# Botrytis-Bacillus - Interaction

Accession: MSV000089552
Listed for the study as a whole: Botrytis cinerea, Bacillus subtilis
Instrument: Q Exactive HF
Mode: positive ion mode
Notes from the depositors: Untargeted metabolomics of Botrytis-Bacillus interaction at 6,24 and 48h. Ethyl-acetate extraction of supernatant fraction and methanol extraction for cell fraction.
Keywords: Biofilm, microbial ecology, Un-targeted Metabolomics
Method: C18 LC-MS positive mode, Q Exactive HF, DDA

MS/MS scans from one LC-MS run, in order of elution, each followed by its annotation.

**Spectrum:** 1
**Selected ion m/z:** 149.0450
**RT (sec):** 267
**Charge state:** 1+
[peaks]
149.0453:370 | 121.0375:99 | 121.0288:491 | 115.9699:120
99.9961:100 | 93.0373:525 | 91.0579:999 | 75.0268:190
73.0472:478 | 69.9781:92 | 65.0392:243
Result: Unknown.

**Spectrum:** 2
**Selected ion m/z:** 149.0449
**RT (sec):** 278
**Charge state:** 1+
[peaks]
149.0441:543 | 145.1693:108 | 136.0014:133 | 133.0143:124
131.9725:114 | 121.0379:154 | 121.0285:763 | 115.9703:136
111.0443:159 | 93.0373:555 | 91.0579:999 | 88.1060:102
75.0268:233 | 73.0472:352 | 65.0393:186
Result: Unassigned.

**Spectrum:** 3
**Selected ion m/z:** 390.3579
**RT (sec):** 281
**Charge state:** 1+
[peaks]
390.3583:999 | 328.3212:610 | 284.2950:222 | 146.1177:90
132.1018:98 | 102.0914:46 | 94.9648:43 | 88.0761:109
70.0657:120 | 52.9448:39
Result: Best ion formula, uncertain: C22H48NO4+.
Peak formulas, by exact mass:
- 70.0657 = C4H8N+
- 88.0761 = C4H10NO+
- 102.0914 = C5H12NO+
- 132.1018 = C6H14NO2+
- 146.1177 = C7H16NO2+
- 284.2950 = C18H38NO+
- 328.3212 = C20H42NO2+ (loss of C2H6O2)
- 390.3583 = C22H48NO4+ (precursor)

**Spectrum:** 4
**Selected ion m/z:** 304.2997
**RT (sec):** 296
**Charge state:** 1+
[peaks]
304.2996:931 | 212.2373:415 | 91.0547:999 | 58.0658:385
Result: Benzododecinium, CCCCCCCCCCCC[N+](C)(C)Cc1ccccc1 or a close isomer (C21H38N, [M]+). Class: Benzene and substituted derivatives.
Chance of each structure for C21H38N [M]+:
- Benzododecinium, CCCCCCCCCCCC[N+](C)(C)Cc1ccccc1 (0.97)
- something else (0.03)
Peak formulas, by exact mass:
- 58.0658 = C3H8N+
- 91.0547 = C7H7+
- 212.2373 = C14H30N+ (loss of C7H8)
- 304.2996 = C21H38N+ (precursor)

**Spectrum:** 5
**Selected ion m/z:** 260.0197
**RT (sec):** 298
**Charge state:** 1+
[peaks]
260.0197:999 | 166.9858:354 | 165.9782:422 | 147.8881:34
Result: Likely formula C13H9NOS2 ([M+H]+, ion C13H10NOS2+).
Chance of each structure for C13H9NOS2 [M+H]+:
- 2-(1,3-benzothiazol-2-ylsulfanyl)phenol, Oc1ccccc1Sc1nc2ccccc2s1 (0.11)
- 5-phenoxy-3H-1,3-benzothiazole-2-thione, S=c1[nH]c2cc(Oc3ccccc3)ccc2s1 (0.03)
- 7-phenoxy-3H-1,3-benzothiazole-2-thione, S=c1[nH]c2cccc(Oc3ccccc3)c2s1 (0.03)
- something else (0.83)
Peak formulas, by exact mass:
- 165.9782 = C7H4NS2+ (loss of C6H6O)
- 166.9858 = C7H5NS2+•
- 260.0197 = C13H10NOS2+ (precursor)
